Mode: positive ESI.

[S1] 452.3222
'325.2374': 100 C19H33O4+; '417.2851': 91 C22H41O7+ (H2O + NH3 lost); '287.2216': 78 C16H31O4+; '343.2493': 55 C19H35O5+; '95.0857': 23 C7H11+;
'205.1949': 23 C15H25+; '223.2058': 22 C15H27O+; '109.1015': 20 C8H13+; '81.0702': 19 C6H9+; '149.1328': 17 C11H17+
Interpretation: Ion C22H46NO8+, likely [M+NH4]+ of C22H42O8; structure open. Class: Glycerolipids. Estimated probability 1.00. RT = 270 s.
Structure candidates for C22H42O8 [M+NH4]+, most likely first: bis(1,3-dihydroxypropan-2-yl) hexadecanedioate, O=C(CCCCCCCCCCCCCCC(=O)OC(CO)CO)OC(CO)CO 0.07 | O=C(CCCCCCCCCCCCCCC(=O)OCC(O)CO)OCC(O)CO (in silico) 0.05 | other 0.88

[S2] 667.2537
'147.0442': 100 C9H7O2+; '137.0598': 30 C8H9O2+; '119.0492': 11 C8H7O+; '503.2058': 10 C30H31O7+; '351.1226': 6 C21H19O5+;
'151.0388': 6 C8H7O3+; '215.0706': 5 C13H11O3+; '91.0544': 4; '131.0493': 3; '333.1127': 3
Interpretation: The ion is C39H39O10+. Another ion of the same compound would help confirm this. Estimated probability 0.93. RT = 262 s

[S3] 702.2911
'147.0441': 100 C9H7O2+; '219.1019': 93 C13H15O3+; '137.0599': 90 C8H9O2+; '189.0910': 32 C12H13O2+; '379.1542': 27 C23H23O5+;
'151.0758': 22 C9H11O2+; '397.1672': 18 C26H23NO3+•; '489.1882': 15; '175.0752': 15 C11H11O2+; '259.0969': 15 C15H15O4+
Interpretation: Ion C39H44NO11+, likely [M+NH4]+ of C39H40O11; structure open. Estimated probability 0.96. RT = 262 s

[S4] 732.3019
'137.0599': 100 C8H9O2+; '697.2641': 25 C40H41O11+ (H2O + NH3 lost); '679.2522': 15 C40H39O10+ (2 H2O + NH3 lost); '715.2725': 14 C40H43O12+ (NH3 lost); '175.0760': 14 C11H11O2+;
'271.0958': 13 C16H15O4+; '147.0444': 11 C9H7O2+; '131.0491': 11 C9H7O+; '297.1118': 10 C18H17O4+; '475.1737': 10 C28H27O7+
Interpretation: Ion C40H46NO12+, likely [M+NH4]+ of C40H42O12; structure open. Class: Furanoid lignans. Estimated probability 0.99. RT = 263 s

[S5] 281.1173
'107.0492': 100 C7H7O+; '121.0285': 85 C7H5O2+; '253.0865': 31 C16H13O3+ (C2H4 lost); '281.1173': 20 C18H17O3+ (precursor); '222.0681': 16 C15H10O2+•;
'187.0751': 15 C12H11O2+ (C6H6O lost); '210.0679': 12 C14H10O2+•; '145.0650': 10 C10H9O+; '159.0804': 9 C11H11O+; '238.0628': 9
Interpretation: The ion is C18H17O3+. Estimated probability 0.99. RT = 269 s

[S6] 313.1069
'281.0810': 100 C17H13O4+ (CH4O lost); '253.0861': 68 C16H13O3+ (C2H4O2 lost); '161.0599': 31 C10H9O2+; '313.1069': 28 C18H17O5+ (precursor); '225.0913': 23 C15H13O2+ (C3H4O3 lost);
'222.0680': 17 C15H10O2+•; '210.0678': 16 C14H10O2+•; '189.0548': 15 C11H9O3+; '238.0627': 14 C15H10O3+•; '285.1126': 12 C17H17O4+ (CO lost)
Interpretation: The ion is C18H17O5+. Estimated probability 1.00. RT = 270 s

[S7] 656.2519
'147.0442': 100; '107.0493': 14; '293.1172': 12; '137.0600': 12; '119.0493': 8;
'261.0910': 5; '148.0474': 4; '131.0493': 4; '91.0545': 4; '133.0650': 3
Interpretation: Not annotated. RT = 269 s

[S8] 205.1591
'83.0494': 100 C5H7O+; '107.0857': 74 C8H11+ (C6H10O lost); '205.1589': 11 C14H21O+ (precursor); '145.0649': 9; '79.0546': 6 C6H7+;
'117.0699': 5 C9H9+ (C5H12O lost); '105.0701': 4 C8H9+; '113.9640': 3; '99.0807': 2; '173.0601': 2
Interpretation: The ion is C14H21O+. Estimated probability 1.00. RT = 268 s

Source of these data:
Sample origin: Cucumis melo
Instrument: Q Exactive
Study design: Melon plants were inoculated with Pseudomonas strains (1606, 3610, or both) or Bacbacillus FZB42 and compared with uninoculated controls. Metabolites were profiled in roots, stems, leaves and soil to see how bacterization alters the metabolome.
Treatment: Bacillus FZB42
Material: root
Title: bacterized plants
